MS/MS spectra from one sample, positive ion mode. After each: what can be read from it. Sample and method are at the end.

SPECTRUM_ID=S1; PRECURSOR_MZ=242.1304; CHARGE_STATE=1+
168.0573 : 999 (C9H11ClN+ (C4H10O lost))
186.0679 : 165 (C9H13ClNO+ (*NC(C)C(O)c1cccc(Cl)c1))
226.0858 : 38
151.0307 : 33
227.0939 : 21
$$$$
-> Best structure, with high confidence: threo-Dihydrobupropion, CC(NC(C)(C)C)C(O)c1cccc(Cl)c1 (C13H20ClNO, [M+H]+). Likely class: Benzene and substituted derivatives. Estimated probability 0.93. RT 5.4 min.
Chance of each structure for C13H20ClNO [M+H]+: threo-Dihydrobupropion, CC(NC(C)(C)C)C(O)c1cccc(Cl)c1 93% | something else 7%

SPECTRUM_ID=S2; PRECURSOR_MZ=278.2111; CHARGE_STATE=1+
119.0857 : 999 (C9H11+)
278.2113 : 371 (C17H28NO2+ (precursor))
91.0547 : 344 (C7H7+)
218.1174 : 264
260.1279 : 122
158.1175 : 107 (C8H16NO2+)
155.0855 : 46
200.1068 : 41
201.0909 : 40
160.1330 : 22
$$$$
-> Ion formula C17H28NO2+; adduct and structure open. Estimated probability 1.00. RT 5.4 min.
Chance of each structure for C17H28NO2 [M]+: CCc1ccc(C[N+](C)(C)CCCCCC(=O)O)cc1 (in silico) 15% | something else 85%

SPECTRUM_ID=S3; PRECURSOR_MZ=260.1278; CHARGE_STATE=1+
91.0547 : 999 (C7H7+)
218.1175 : 633 (C13H16NO2+ (C2H2O lost))
260.1275 : 254 (C15H18NO3+ (precursor))
155.0856 : 166 (C12H11+)
200.1069 : 127 (C13H14NO+ (C2H4O2 lost))
219.0627 : 101
201.0905 : 86 (C13H13O2+ (C2H5NO lost))
173.0960 : 51 (C12H13O+ (C3H5NO2 lost))
183.0801 : 49 (C13H11O+ (C2H7NO2 lost))
176.1070 : 47 (C11H14NO+ (C4H4O2 lost))
237.1081 : 47
141.0699 : 39
129.0702 : 31
182.0963 : 29
172.1107 : 27
156.1382 : 21
145.1007 : 21
$$$$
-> Ion formula C15H18NO3+; adduct and structure open. Estimated probability 0.99. RT 5.4 min.

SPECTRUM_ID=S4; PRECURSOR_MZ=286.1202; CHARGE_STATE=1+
208.0887 : 999 (C12H15ClN+ (C2H6O3 lost))
268.1098 : 950 (C14H19ClNO2+ (H2O lost))
167.0496 : 705 (C9H10ClN+•)
168.0574 : 640 (C9H11ClN+)
286.1197 : 356 (C14H21ClNO3+ (precursor))
240.1151 : 309 (C13H19ClNO+ (CH2O2 lost))
226.0995 : 104 (C12H17ClNO+ (C2H4O2 lost))
240.0015 : 89
151.0311 : 71 (C9H8Cl+)
183.0571 : 68 (C10H12ClO+)
132.0810 : 57 (C9H10N+)
118.0864 : 49 (C5H12NO2+)
115.0543 : 48 (C9H7+)
191.0614 : 42
211.0752 : 41
116.0625 : 41
251.1271 : 40
158.0598 : 38
166.0413 : 37
76.0764 : 37
269.1383 : 33
205.1216 : 31
240.1378 : 23
223.1336 : 23
267.9973 : 23
$$$$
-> Ion C14H21ClNO3+, likely [M+H]+ of C14H20ClNO3; structure open. Likely class: Carboxylic acids and derivatives. Estimated probability 0.99. RT 5.4 min.

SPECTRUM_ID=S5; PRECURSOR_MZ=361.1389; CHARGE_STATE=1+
273.1233 : 999 (C15H17N2O3+ (C3H4O3 lost))
301.1175 : 459
255.1134 : 410 (C15H15N2O2+)
283.1073 : 404 (C16H15N2O3+ (C2H6O3 lost))
333.1437 : 185
227.1193 : 142
343.1260 : 124
315.1298 : 120
343.1567 : 91
213.1045 : 80
178.0863 : 78 (C10H12NO2+)
200.0936 : 77
255.1389 : 59 (C17H19O2+)
156.0657 : 56 (C7H10NO3+)
297.1204 : 53
135.0805 : 52 (C9H11O+)
107.0858 : 52 (C8H11+)
297.1493 : 51
109.0648 : 50 (C7H9O+)
119.0856 : 50 (C9H11+)
199.1230 : 49 (C13H15N2+)
147.0804 : 48 (C10H11O+)
241.0974 : 47 (C14H13N2O2+)
271.1080 : 47 (C15H15N2O3+ (C3H6O3 lost))
133.1013 : 46 (C10H13+)
315.1613 : 46
187.1119 : 43 (C13H15O+)
149.0961 : 43 (C10H13O+)
$$$$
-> Ion C18H21N2O6+, likely [M+H]+ of C18H20N2O6; structure open. Estimated probability 0.93. RT 5.4 min.
Chance of each structure for C18H20N2O6 [M+H]+: CC1=C(CCC(=O)O)C(=Cc2[nH]c(C=O)c(C)c2CCC(=O)O)NC1=O (in silico) 9% | Cc1c(-c2[nH]c(C=O)c(CCC(=O)O)c2C)[nH]c(C=O)c1CCC(=O)O (in silico) 3% | Cc1c(C=O)[nH]c(-c2[nH]c(C=O)c(C)c2CCC(=O)O)c1CCC(=O)O (in silico) 3% | something else 85%

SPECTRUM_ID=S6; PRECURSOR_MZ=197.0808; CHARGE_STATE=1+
151.0753 : 999 (C9H11O2+ (CH2O2 lost))
95.0860 : 387 (C7H11+)
179.0703 : 206 (C10H11O3+ (H2O lost))
179.1065 : 201
107.0858 : 172 (C8H11+ (C2H2O4 lost))
123.0806 : 138 (C8H11O+ (C2H2O3 lost))
105.0702 : 97 (C8H9+ (C2H4O4 lost))
133.1012 : 83
135.1168 : 82
137.0962 : 77
161.0961 : 68
93.0704 : 62 (C7H9+)
81.0704 : 59 (C6H9+)
151.1112 : 55
79.0549 : 53 (C6H7+)
95.0496 : 50 (C6H7O+)
109.1016 : 49 (C8H13+ (C2O4 lost))
137.0600 : 33
109.0653 : 29
91.0548 : 29
155.1066 : 22
119.0857 : 22
$$$$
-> Ion formula C10H13O4+; adduct and structure open. May be an in-source fragment. Estimated probability 1.00. RT 5.4 min.

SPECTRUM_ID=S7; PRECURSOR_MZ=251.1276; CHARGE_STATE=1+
251.1276 : 999 (C14H19O4+ (precursor))
195.0651 : 350 (C10H11O4+ (C4H8 lost))
233.1168 : 300 (C14H17O3+ (H2O lost))
163.1117 : 260 (C11H15O+ (C3H4O3 lost))
145.1011 : 188 (C11H13+)
191.1067 : 179 (C12H15O2+ (C2H4O2 lost))
89.0602 : 161
205.1221 : 150 (C13H17O2+ (CH2O2 lost))
121.1014 : 149 (C9H13+)
191.1430 : 147
233.1525 : 140
173.0961 : 131 (C12H13O+ (C2H6O3 lost))
177.0548 : 121 (C10H9O3+ (C4H10O lost))
149.0596 : 120 (C9H9O2+)
187.1114 : 115 (C13H15O+ (CH2O2 + H2O lost))
149.0961 : 113 (C10H13O+)
125.0599 : 109 (C7H9O2+)
133.1013 : 107 (C10H13+)
121.0651 : 99 (C8H9O+)
107.0859 : 96 (C8H11+)
93.0704 : 93 (C7H9+)
119.0857 : 91 (C9H11+)
105.0702 : 89 (C8H9+)
175.1118 : 85 (C12H15O+ (C2H4O3 lost))
173.1324 : 82 (C13H17+ (CH2O4 lost))
131.0857 : 81 (C10H11+)
109.0652 : 79 (C7H9O+)
159.1169 : 78 (C12H15+ (C2H4O4 lost))
$$$$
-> Ion formula C14H19O4+; adduct and structure open. Estimated probability 1.00. RT 5.6 min.

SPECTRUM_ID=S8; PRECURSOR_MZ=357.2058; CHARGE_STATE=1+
357.2073 : 999 (C22H29O4+ (precursor))
93.0703 : 252 (C7H9+)
177.0910 : 224 (C11H13O2+)
159.0804 : 219 (C11H11O+)
131.0855 : 143 (C10H11+)
133.1010 : 130 (C10H13+)
137.0597 : 125 (C8H9O2+)
283.1324 : 125 (C18H19O3+ (C4H10O lost))
105.0703 : 123 (C8H9+)
151.0756 : 112 (C9H11O2+)
339.1970 : 110 (C22H27O3+ (H2O lost))
213.1273 : 101 (C15H17O+)
119.0858 : 93 (C9H11+)
301.1430 : 91 (C18H21O4+ (C4H8 lost))
81.0704 : 90 (C6H9+)
147.0803 : 89 (C10H11O+)
195.1166 : 87 (C15H15+)
211.1120 : 85 (C15H15O+)
161.0955 : 84 (C11H13O+)
159.1170 : 82 (C12H15+)
157.1013 : 79 (C12H13+)
121.0650 : 78 (C8H9O+)
145.1013 : 72 (C11H13+)
109.0653 : 68 (C7H9O+)
107.0858 : 67 (C8H11+)
91.0546 : 67 (C7H7+)
223.1119 : 67 (C16H15O+)
241.1219 : 66 (C16H17O2+)
$$$$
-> Ion formula C22H29O4+; adduct and structure open. Estimated probability 1.00. RT 5.7 min.

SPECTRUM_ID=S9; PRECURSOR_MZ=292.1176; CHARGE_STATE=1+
228.1018 : 999 (C14H14NO2+ (CH2O2 + H2O lost))
274.1073 : 164 (C15H16NO4+ (H2O lost))
292.1191 : 152 (C15H18NO5+ (precursor))
256.0966 : 75 (C15H14NO3+ (2 H2O lost))
200.1070 : 66 (C13H14NO+ (C2H4O4 lost))
185.0831 : 32
257.0807 : 28
274.1820 : 27
91.0550 : 26
204.1020 : 22
225.0439 : 21
$$$$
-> Ion C15H18NO5+, likely [M+H]+ of C15H17NO5; structure open. Estimated probability 0.84. RT 5.7 min.

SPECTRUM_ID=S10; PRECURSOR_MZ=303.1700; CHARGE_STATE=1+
214.1226 : 999 (C14H16NO+ (C3H7NO2 lost))
257.1645 : 593 (C16H21N2O+ (CH2O2 lost))
212.1433 : 367 (C15H18N+ (C2H5NO3 lost))
240.1383 : 249 (C16H18NO+ (CH5NO2 lost))
257.1283 : 207 (C15H17N2O2+ (C2H6O lost))
285.1217 : 126
160.0757 : 105 (C10H10NO+)
230.1540 : 99 (C15H20NO+ (C2H3NO2 lost))
285.1560 : 98
286.1443 : 92 (C17H20NO3+ (NH3 lost))
268.1330 : 82 (C17H18NO2+ (H2O + NH3 lost))
161.0834 : 77
200.0705 : 75 (C12H10NO2+)
189.1028 : 60 (C11H13N2O+)
229.1359 : 58
247.1105 : 53
172.0754 : 49 (C11H10NO+)
243.1358 : 48
163.1118 : 45 (C11H15O+)
162.0911 : 40 (C10H12NO+)
239.1530 : 37
188.0944 : 36
157.1009 : 35
199.0512 : 34
199.0979 : 30
216.1389 : 30
225.1270 : 28
146.0601 : 26
$$$$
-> Ion formula C17H23N2O3+; adduct and structure open. Estimated probability 0.99. RT 5.8 min.

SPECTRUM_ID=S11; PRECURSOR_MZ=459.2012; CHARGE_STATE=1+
423.1794 : 999 (C25H27O6+ (2 H2O lost))
381.1708 : 740 (C23H25O5+ (C2H6O3 lost))
459.2003 : 615 (C25H31O8+ (precursor))
441.1915 : 403 (C25H29O7+ (H2O lost))
251.1060 : 343
349.1422 : 329
343.1538 : 312 (C20H23O5+)
321.1500 : 289 (C21H21O3+)
395.1884 : 260
225.0912 : 248 (C15H13O2+)
367.1530 : 184
388.1881 : 182 (C22H28O6+•)
99.0444 : 175 (C5H7O2+)
325.1436 : 172 (C20H21O4+)
385.1658 : 170 (C22H25O6+ (C3H6O2 lost))
253.0862 : 166 (C16H13O3+)
135.0810 : 158 (C9H11O+)
89.0602 : 155 (C4H9O2+)
107.0859 : 152 (C8H11+)
293.1530 : 148 (C20H21O2+)
281.1176 : 138 (C18H17O3+)
151.0751 : 137 (C9H11O2+)
297.1481 : 136 (C19H21O3+)
119.0861 : 136 (C9H11+)
109.0651 : 135 (C7H9O+)
311.1635 : 134
149.0965 : 134 (C10H13O+)
389.1603 : 128 (C21H25O7+ (C4H6O lost))
$$$$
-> Ion formula C25H31O8+; adduct and structure open. Estimated probability 0.96. RT 5.8 min.

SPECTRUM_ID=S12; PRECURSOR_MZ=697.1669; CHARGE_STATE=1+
697.1658 : 999 (C30H36BrF2N4O8+ (precursor))
449.1119 : 520
475.0926 : 400
577.1426 : 190
404.0901 : 137
679.1573 : 107 (C30H34BrF2N4O7+ (H2O lost))
321.0150 : 103
370.0709 : 88 (C22H12NO5+)
355.0715 : 84
415.0919 : 77
285.0403 : 76
432.0875 : 67 (C21H21BrF2N3+)
284.0367 : 67
457.0765 : 59
381.2586 : 54
203.2027 : 49
163.9798 : 48 (C4F2NO4+)
$$$$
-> Formula C30H35BrF2N4O8 ([M+H]+), rings plus double bonds: 14. No structure assigned. RT 5.8 min.

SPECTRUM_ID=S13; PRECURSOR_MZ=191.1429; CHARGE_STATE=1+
191.1427 : 999 (C13H19O+ (precursor))
145.1012 : 131 (C11H13+ (C2H6O lost))
131.0856 : 74 (C10H11+ (C3H8O lost))
173.0595 : 73
163.1118 : 65 (C11H15O+ (C2H4 lost))
107.0859 : 64 (C8H11+ (C5H8O lost))
135.0803 : 58 (C9H11O+ (C4H8 lost))
149.0962 : 55 (C10H13O+ (C3H6 lost))
105.0701 : 51 (C8H9+ (C5H10O lost))
121.1012 : 47 (C9H13+ (C4H6O lost))
173.0963 : 46
173.1328 : 45 (C13H17+ (H2O lost))
162.1037 : 45 (C11H14O+•)
117.0699 : 42 (C9H9+ (C4H10O lost))
145.0650 : 40
133.1013 : 38 (C10H13+ (C3H6O lost))
91.0545 : 38 (C7H7+)
163.0755 : 36
93.0702 : 35 (C7H9+ (C6H10O lost))
147.1169 : 33 (C11H15+ (C2H4O lost))
105.0337 : 31 (C7H5O+ (C6H14 lost))
109.0651 : 29 (C7H9O+ (C6H10 lost))
135.1166 : 29 (C10H15+ (C3H4O lost))
119.0857 : 29 (C9H11+ (C4H8O lost))
121.0648 : 27 (C8H9O+ (C5H10 lost))
79.0546 : 24 (C6H7+)
95.0493 : 22 (C6H7O+ (C7H12 lost))
147.0802 : 18 (C10H11O+ (C3H8 lost))
$$$$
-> Ion formula C13H19O+; adduct and structure open. Estimated probability 1.00. RT 5.9 min.

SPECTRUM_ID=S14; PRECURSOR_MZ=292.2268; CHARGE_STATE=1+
119.0857 : 999 (C9H11+)
292.2273 : 407 (C18H30NO2+ (precursor))
214.1225 : 210
232.1329 : 204
172.1330 : 99 (C9H18NO2+)
91.0547 : 75 (C7H7+)
169.1010 : 67
274.1440 : 45
197.0966 : 29
111.0442 : 27
174.1491 : 24
120.0811 : 23
117.0702 : 23
128.1436 : 22
232.1914 : 22
215.1064 : 22
274.9067 : 20
162.0916 : 20
$$$$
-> Ion formula C18H30NO2+; adduct and structure open. Estimated probability 0.98. RT 5.9 min.

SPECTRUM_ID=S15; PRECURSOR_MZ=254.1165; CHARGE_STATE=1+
170.0479 : 999 (C7H9ClN3+ (*N=C(N)Nc1ccc(Cl)cc1))
254.1166 : 466 (C11H17ClN5+ (precursor))
102.1030 : 274 (C4H12N3+)
153.0213 : 107 (C7H6ClN2+)
226.0974 : 59
128.0262 : 30 (C6H7ClN+ (*Nc1ccc(Cl)cc1))
195.0428 : 26 (C8H8ClN4+ (C3H9N lost))
236.1354 : 25
$$$$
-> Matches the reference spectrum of Proguanil. Formula C11H16ClN5, ion [M+H]+, structure CC(C)N=C(N)N=C(N)Nc1ccc(Cl)cc1. Belongs to Organic nitrogen compounds > Organonitrogen compounds. RT 6.0 min.

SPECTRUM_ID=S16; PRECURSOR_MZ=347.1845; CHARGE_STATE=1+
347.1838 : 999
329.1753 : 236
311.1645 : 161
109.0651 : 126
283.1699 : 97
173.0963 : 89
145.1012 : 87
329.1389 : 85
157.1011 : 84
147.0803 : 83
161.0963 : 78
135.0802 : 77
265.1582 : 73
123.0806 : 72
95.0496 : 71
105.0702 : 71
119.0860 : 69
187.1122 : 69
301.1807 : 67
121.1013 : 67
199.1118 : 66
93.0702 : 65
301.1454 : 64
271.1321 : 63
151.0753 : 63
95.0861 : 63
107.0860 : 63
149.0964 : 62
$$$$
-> Unknown. RT 6.0 min.

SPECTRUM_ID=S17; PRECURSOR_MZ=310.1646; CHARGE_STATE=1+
275.1276 : 999 (C16H19O4+ (H2O + NH3 lost))
257.1171 : 877 (C16H17O3+ (2 H2O + NH3 lost))
229.1221 : 607 (C15H17O2+ (CH7NO3 lost))
293.1382 : 509 (C16H21O5+ (NH3 lost))
167.0702 : 366 (C9H11O3+)
187.1116 : 342 (C13H15O+)
239.1065 : 327 (C16H15O2+ (H9NO3 lost))
242.0932 : 195 (C15H14O3+•)
215.1066 : 190 (C14H15O2+ (C2H9NO3 lost))
99.0444 : 175 (C5H7O2+)
85.0653 : 157 (C5H9O+)
127.0753 : 155 (C7H11O2+)
201.1274 : 150 (C14H17O+)
101.0600 : 137 (C5H9O2+)
233.1173 : 125 (C14H17O3+ (C2H7NO2 lost))
81.0705 : 120 (C6H9+)
211.1118 : 116 (C15H15O+ (CH9NO4 lost))
149.0595 : 101 (C9H9O2+)
109.0650 : 90 (C7H9O+)
165.0904 : 76 (C10H13O2+)
247.1325 : 72 (C15H19O3+ (CH5NO2 lost))
121.0647 : 69 (C8H9O+)
169.1009 : 64 (C13H13+)
173.0958 : 57 (C12H13O+)
183.1168 : 56 (C14H15+)
250.1765 : 46
125.0598 : 40
214.0993 : 38
$$$$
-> Ion C16H24NO5+, likely [M+NH4]+ of C16H20O5; structure open. Estimated probability 0.98. RT 6.0 min.

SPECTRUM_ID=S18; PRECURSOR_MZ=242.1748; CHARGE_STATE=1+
242.1748 : 999 (C13H24NO3+ (precursor))
123.1169 : 123 (C9H15+)
138.1277 : 108 (C9H16N+)
81.0704 : 93 (C6H9+)
124.1203 : 55
140.1433 : 37 (C9H18N+)
156.1382 : 36 (C9H18NO+ (C4H6O2 lost))
84.0813 : 32 (C5H10N+)
224.1640 : 29 (C13H22NO2+ (H2O lost))
82.0737 : 24
95.0859 : 23 (C7H11+)
196.1693 : 15 (C12H22NO+ (CH2O2 lost))
141.1467 : 14
96.0893 : 7
85.0846 : 7
214.1215 : 7
79.0548 : 7 (C6H7+)
93.0702 : 5 (C7H9+)
121.1013 : 5 (C9H13+)
$$$$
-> Ion C13H24NO3+, likely [M+H]+ of C13H23NO3; structure open. Estimated probability 0.85. RT 6.0 min.
Chance of each structure for C13H23NO3 [M+H]+: CC1(C)CC(OC(=O)C2CC2)CC(C)(C)N1O 10% | C=C(C)C(=O)OC1CC(C)(C)N(O)C(C)(C)C1 5% | something else 85%

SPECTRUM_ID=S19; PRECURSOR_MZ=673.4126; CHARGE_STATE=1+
86.0969 : 999 (C5H12N+)
227.1025 : 525 (C10H15N2O4+)
209.0919 : 461 (C10H13N2O3+)
340.1865 : 448 (C16H26N3O5+)
199.1803 : 248 (C11H23N2O+)
227.1751 : 225 (C12H23N2O2+)
322.1758 : 215 (C16H24N3O4+)
453.2700 : 184
358.1969 : 162 (C16H28N3O6+)
116.0708 : 161 (C5H10NO2+)
566.3542 : 140 (C28H48N5O7+)
245.1131 : 131 (C10H17N2O5+)
471.2812 : 114 (C22H39N4O7+)
425.2755 : 106
203.1388 : 100 (C9H19N2O3+)
294.1809 : 87 (C15H24N3O3+)
215.1390 : 77 (C10H19N2O3+)
199.1077 : 74 (C9H15N2O3+)
98.0603 : 73 (C5H8NO+)
217.1181 : 66 (C9H17N2O4+)
423.2966 : 61
443.2861 : 60
187.1438 : 58 (C9H19N2O2+)
584.3649 : 55 (C28H50N5O8+ (C3H7NO2 lost))
328.2227 : 53 (C16H30N3O4+)
310.2121 : 51 (C16H28N3O3+)
172.0965 : 50 (C8H14NO3+)
257.1495 : 44 (C12H21N2O4+)
$$$$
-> Ion C31H57N6O10+, likely [M+H]+ of C31H56N6O10; structure open. Likely class: Carboxylic acids and derivatives. Estimated probability 0.96. RT 6.1 min.

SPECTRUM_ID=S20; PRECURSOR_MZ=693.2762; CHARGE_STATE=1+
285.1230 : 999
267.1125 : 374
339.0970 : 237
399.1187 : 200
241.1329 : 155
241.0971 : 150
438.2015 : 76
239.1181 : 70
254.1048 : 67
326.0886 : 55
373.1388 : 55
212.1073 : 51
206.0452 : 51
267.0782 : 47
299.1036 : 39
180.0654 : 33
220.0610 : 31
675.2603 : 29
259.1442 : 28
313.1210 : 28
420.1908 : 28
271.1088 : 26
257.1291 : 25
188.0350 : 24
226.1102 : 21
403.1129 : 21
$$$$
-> Unknown. RT 6.1 min.

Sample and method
Source given for the study: environmental samples
MS platform: Q Exactive
Preparation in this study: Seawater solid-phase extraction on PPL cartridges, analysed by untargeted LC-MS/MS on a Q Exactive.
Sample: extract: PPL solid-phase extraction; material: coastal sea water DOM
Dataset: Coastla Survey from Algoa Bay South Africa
